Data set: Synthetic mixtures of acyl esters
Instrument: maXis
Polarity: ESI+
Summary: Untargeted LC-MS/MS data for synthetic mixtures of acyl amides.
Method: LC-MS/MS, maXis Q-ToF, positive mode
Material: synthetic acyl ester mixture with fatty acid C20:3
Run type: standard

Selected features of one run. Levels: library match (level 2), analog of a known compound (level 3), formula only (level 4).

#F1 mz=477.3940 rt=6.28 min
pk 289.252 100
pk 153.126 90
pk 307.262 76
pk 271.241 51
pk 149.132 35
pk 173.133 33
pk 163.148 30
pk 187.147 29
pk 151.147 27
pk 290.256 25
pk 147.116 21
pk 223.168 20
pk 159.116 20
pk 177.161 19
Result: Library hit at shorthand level: FA 20:3 ester of 3-hydroxydecanoic acid | C30H52O4 | [M+H]+. The chain is known only by its carbons and double bonds. (fatty acid ester).
Peaks: m/z 151.147 C11H19+ | m/z 153.126 C10H17O+ | m/z 159.116 C12H15+ | m/z 187.147 C14H19+ | m/z 223.168 C14H23O2+ | m/z 271.241 C20H31+ | m/z 289.252 C20H33O+ | m/z 307.262 C20H35O2+

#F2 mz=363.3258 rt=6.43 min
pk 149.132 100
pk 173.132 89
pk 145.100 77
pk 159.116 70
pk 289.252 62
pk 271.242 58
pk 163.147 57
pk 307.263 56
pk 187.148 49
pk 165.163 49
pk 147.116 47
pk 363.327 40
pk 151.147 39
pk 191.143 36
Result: Ion formula probably C24H43O2+. (p = 0.58).
Peaks: m/z 159.116 C12H15+ | m/z 165.163 C12H21+ | m/z 173.132 C13H17+ | m/z 187.148 C14H19+ | m/z 191.143 C13H19O+ | m/z 289.252 C20H33O+ loss of C4H10O | m/z 307.263 C20H35O2+ loss of C4H8 | m/z 363.327 precursor

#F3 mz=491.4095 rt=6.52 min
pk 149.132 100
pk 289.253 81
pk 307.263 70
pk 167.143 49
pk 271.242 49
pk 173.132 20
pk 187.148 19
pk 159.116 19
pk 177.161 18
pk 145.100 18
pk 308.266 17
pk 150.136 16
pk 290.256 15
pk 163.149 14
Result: C31H54O4, seen as [M+H]+: *OC(CCCCCCCC)CC(=O)O with * = one 20:3 acyl chain. The chain is known only by its carbons and double bonds.
Peaks: m/z 159.116 C12H15+ | m/z 167.143 C11H19O+ | m/z 173.132 C13H17+ | m/z 187.148 C14H19+ | m/z 271.242 C20H31+ | m/z 289.253 C20H33O+ | m/z 307.263 C20H35O2+

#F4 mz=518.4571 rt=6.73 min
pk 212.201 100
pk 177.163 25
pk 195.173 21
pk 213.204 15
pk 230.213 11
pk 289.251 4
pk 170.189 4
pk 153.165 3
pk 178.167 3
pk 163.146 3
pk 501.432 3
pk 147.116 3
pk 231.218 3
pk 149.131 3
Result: The ion is C33H60NO3+. (p = 0.92).
Peaks: m/z 177.163 C13H21+ | m/z 195.173 C13H23O+ | m/z 212.201 C13H26NO+

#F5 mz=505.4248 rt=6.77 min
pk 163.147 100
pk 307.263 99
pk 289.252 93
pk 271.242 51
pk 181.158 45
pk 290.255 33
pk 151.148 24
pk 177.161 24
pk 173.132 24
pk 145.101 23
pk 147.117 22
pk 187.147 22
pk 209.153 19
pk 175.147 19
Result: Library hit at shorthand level: *OC(CCCCCCCCC)CC(=O)O with * = one 20:3 acyl chain | C32H56O4 | [M+H]+.
Peaks: m/z 151.148 C11H19+ | m/z 173.132 C13H17+ | m/z 181.158 C12H21O+ | m/z 187.147 C14H19+ | m/z 209.153 C13H21O2+ | m/z 271.242 C20H31+ | m/z 289.252 C20H33O+ | m/z 307.263 C20H35O2+

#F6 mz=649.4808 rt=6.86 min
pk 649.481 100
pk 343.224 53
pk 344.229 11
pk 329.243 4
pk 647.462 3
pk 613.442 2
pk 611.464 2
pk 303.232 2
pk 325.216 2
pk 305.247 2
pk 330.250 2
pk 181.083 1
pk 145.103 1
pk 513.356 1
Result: Unassigned.

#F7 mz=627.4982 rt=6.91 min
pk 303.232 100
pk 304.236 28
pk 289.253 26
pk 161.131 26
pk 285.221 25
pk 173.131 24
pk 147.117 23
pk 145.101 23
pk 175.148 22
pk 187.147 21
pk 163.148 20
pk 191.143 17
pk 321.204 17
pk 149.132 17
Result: Ion formula probably C40H67O5+. (p = 0.53).
Peaks: m/z 175.148 C13H19+ | m/z 191.143 C13H19O+ | m/z 285.221 C20H29O+ | m/z 289.253 C20H33O+ | m/z 303.232 C20H31O2+

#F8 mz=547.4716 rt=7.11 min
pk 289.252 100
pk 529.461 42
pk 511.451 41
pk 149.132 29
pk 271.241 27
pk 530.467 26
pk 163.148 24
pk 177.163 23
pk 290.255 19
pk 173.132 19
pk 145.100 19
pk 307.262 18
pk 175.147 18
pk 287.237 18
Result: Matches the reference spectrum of *OCCCCCCCCCCCCCCC(=O)O with * = one 20:3 acyl chain: C35H62O4, ion [M+H]+.
Peaks: m/z 173.132 C13H17+ | m/z 175.147 C13H19+ | m/z 177.163 C13H21+ | m/z 271.241 C20H31+ | m/z 287.237 C20H31O+ | m/z 289.252 C20H33O+ | m/z 307.262 C20H35O2+ | m/z 511.451 C35H59O2+ loss of 2 H2O | m/z 529.461 C35H61O3+ loss of H2O | m/z 530.467 C35H62O3+•

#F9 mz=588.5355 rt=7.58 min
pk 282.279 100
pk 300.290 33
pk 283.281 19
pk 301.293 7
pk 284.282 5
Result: The ion is C38H70NO3+. Class: Sphingolipids. (p = 0.96).
Peaks: m/z 282.279 C18H36NO+ | m/z 300.290 C18H38NO2+

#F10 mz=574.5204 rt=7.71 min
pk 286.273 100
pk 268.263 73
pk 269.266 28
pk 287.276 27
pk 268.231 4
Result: The ion is C37H68NO3+. Class: Sphingolipids. (p = 0.95).
Peaks: m/z 268.263 C17H34NO+ | m/z 286.273 C17H36NO2+
